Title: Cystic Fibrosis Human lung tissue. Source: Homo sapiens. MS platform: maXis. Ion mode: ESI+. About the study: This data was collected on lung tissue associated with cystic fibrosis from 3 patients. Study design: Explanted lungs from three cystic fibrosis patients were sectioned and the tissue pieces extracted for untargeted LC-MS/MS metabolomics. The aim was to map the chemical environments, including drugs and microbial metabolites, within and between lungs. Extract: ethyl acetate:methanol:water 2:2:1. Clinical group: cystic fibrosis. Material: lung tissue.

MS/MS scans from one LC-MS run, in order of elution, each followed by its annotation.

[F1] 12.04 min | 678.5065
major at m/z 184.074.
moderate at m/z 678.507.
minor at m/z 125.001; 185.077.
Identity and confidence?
phosphatidylcholine; PC 28:0; C36H72NO8P; [M+H]+. Only the total of carbons and double bonds is known.

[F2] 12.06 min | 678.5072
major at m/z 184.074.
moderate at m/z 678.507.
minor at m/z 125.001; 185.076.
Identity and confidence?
PC 28:0, C36H72NO8P, [M+H]+; phosphatidylcholine by its class-specific fragments.

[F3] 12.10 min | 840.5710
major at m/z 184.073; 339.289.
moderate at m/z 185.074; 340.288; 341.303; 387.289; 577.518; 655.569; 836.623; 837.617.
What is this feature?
The ion is C46H83NO10P+. Likely class: Glycerophospholipids.
Peak formulas, by exact mass: 339.289: C21H39O3+; 341.303: C21H41O3+; 387.289: C25H39O3+; 577.518: C37H69O4+; 655.569: C43H75O4+ loss of C3H8NO6P

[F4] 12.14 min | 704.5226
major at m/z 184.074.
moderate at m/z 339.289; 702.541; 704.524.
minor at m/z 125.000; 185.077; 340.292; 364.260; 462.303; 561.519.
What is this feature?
C38H75NO8P+; most likely C38H74NO8P as [M+H]+. No structure assigned. Likely class: Glycerophospholipids.
Peak formulas, by exact mass: 339.289: C21H39O3+; 364.260: C18H39NO4P+; 704.524: C38H75NO8P+ precursor

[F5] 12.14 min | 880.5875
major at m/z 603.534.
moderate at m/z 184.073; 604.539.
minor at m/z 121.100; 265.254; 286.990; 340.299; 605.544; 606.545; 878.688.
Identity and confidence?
The ion is C45H87NO13P+. Likely class: Glycerophospholipids.
Peak formulas, by exact mass: 121.100: C9H13+; 265.254: C18H33O+; 340.299: C24H38N+; 603.534: C39H71O4+

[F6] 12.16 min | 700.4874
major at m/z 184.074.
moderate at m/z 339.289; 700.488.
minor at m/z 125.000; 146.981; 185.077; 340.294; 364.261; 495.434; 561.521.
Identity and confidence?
C38H71NO8P+; most likely C38H70NO8P as [M+H]+. No structure assigned. Likely class: Glycerophospholipids.
Peak formulas, by exact mass: 339.289: C21H39O3+; 561.521: C37H69O3+ loss of CH2NO5P; 700.488: C38H71NO8P+ precursor

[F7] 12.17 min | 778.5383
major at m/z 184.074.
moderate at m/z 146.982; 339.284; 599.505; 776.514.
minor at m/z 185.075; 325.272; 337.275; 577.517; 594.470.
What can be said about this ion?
C44H77NO8P+; most likely C44H76NO8P as [M+H]+. No structure assigned. Likely class: Glycerophospholipids.
Peak formulas, by exact mass: 325.272: C20H37O3+; 337.275: C21H37O3+; 577.517: C37H69O4+; 599.505: C39H67O4+ loss of C5H10NO4P

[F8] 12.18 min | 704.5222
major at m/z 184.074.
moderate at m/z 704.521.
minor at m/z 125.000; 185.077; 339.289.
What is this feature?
PC 30:1, C38H74NO8P, [M+H]+; phosphatidylcholine by its class-specific fragments.

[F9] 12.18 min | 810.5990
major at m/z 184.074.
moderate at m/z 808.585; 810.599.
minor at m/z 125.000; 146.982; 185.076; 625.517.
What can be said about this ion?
C46H85NO8P+; most likely C46H84NO8P as [M+H]+. No structure assigned. Likely class: Glycerophospholipids.

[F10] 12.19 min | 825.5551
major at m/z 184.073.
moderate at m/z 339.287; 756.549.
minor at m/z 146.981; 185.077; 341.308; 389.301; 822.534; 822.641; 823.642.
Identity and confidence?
No annotation.

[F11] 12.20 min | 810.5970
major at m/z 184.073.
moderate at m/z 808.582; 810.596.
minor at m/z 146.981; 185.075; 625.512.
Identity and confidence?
C46H85NO8P+; most likely C46H84NO8P as [M+H]+. No structure assigned.
Peak formulas, by exact mass: 625.512: C34H74O7P+ loss of C12H11NO; 810.596: C46H85NO8P+ precursor

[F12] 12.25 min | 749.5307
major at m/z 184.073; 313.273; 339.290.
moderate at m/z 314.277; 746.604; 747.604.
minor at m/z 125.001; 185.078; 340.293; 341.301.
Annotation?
No confident match or formula.
